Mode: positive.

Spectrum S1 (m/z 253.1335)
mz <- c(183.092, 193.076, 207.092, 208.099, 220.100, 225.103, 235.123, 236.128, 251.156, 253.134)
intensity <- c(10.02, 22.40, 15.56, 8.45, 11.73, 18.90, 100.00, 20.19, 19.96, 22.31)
ann <- c("C12H11N2+ loss of C4H6O", "C13H9N2+ loss of C3H8O", "C14H11N2+ loss of C2H6O", NA, "C15H12N2+•", "C14H13N2O+ loss of C2H4", "C16H15N2+ loss of H2O", NA, NA, "C16H17N2O+ (precursor)")
ID: Composition C16H17N2O+; not identified further. Estimated probability 0.98. Observed at 832 s.

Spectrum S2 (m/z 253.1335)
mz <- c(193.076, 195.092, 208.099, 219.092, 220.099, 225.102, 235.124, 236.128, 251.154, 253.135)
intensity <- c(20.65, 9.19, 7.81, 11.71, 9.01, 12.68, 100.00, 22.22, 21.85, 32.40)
ann <- c("C13H9N2+ loss of C3H8O", "C13H11N2+ loss of C3H6O", NA, "C15H11N2+ loss of CH6O", NA, "C14H13N2O+ loss of C2H4", "C16H15N2+ loss of H2O", NA, NA, "C16H17N2O+ (precursor)")
ID: Ion C16H17N2O+, likely [M+H]+ of C16H16N2O; structure open. Estimated probability 0.91. Observed at 835 s.

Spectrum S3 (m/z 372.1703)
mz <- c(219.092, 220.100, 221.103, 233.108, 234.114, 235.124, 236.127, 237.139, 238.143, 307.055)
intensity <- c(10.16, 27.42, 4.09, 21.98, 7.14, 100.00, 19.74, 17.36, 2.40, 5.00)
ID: No annotation. Observed at 837 s.

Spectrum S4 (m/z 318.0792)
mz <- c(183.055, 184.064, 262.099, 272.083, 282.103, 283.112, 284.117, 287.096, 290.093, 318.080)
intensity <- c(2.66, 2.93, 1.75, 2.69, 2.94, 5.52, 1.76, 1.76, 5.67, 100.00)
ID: Not annotated. Observed at 843 s.

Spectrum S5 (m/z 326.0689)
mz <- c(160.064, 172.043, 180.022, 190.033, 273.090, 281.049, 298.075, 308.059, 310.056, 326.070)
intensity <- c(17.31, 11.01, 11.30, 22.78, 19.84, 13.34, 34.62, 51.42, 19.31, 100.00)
ann <- c(NA, NA, "C9H7ClNO+", NA, "C17H11N3O+•", "C16H10ClN2O+ loss of CH3NO", "C16H13ClN3O+ loss of CO", "C17H11ClN3O+ loss of H2O", NA, "C17H13ClN3O2+ (precursor)")
ID: Ion C17H13ClN3O2+, likely [M+H]+ of C17H12ClN3O2; structure open. Class: Diazanaphthalenes. Estimated probability 0.98. Observed at 855 s.

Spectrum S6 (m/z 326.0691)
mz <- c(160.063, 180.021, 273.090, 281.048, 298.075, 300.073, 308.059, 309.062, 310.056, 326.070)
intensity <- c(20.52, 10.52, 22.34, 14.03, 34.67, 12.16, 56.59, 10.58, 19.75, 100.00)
ann <- c(NA, "C9H7ClNO+", "C17H11N3O+•", "C16H10ClN2O+ loss of CH3NO", "C16H13ClN3O+ loss of CO", NA, "C17H11ClN3O+ loss of H2O", NA, NA, "C17H13ClN3O2+ (precursor)")
ID: Ion C17H13ClN3O2+, likely [M+H]+ of C17H12ClN3O2; structure open. Class: Diazanaphthalenes. Estimated probability 0.99. Observed at 856 s.

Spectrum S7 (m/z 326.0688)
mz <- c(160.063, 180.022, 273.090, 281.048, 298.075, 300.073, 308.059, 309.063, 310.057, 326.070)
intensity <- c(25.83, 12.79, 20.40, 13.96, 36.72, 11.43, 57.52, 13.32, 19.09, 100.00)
ann <- c(NA, "C9H7ClNO+", "C17H11N3O+•", "C16H10ClN2O+ loss of CH3NO", "C16H13ClN3O+ loss of CO", NA, "C17H11ClN3O+ loss of H2O", NA, NA, "C17H13ClN3O2+ (precursor)")
ID: Ion C17H13ClN3O2+, likely [M+H]+ of C17H12ClN3O2; structure open. Class: Diazanaphthalenes. Estimated probability 0.99. Observed at 858 s.

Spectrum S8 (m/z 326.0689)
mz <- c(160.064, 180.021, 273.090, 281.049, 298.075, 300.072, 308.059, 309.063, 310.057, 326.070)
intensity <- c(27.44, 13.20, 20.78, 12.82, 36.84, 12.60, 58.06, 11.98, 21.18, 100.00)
ann <- c(NA, "C9H7ClNO+", "C17H11N3O+•", "C16H10ClN2O+ loss of CH3NO", "C16H13ClN3O+ loss of CO", NA, "C17H11ClN3O+ loss of H2O", NA, NA, "C17H13ClN3O2+ (precursor)")
ID: Ion C17H13ClN3O2+, likely [M+H]+ of C17H12ClN3O2; structure open. Class: Diazanaphthalenes. Estimated probability 0.99. Observed at 859 s.

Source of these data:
Organism: Pseudomonas protegens
Mass spectrometer: maXis
Study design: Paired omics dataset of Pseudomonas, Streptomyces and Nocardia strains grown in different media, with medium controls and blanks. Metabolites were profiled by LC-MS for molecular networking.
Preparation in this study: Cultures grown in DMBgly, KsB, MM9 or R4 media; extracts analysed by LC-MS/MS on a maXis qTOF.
Sample metadata: strain: Pf5; medium: DMBgly
Data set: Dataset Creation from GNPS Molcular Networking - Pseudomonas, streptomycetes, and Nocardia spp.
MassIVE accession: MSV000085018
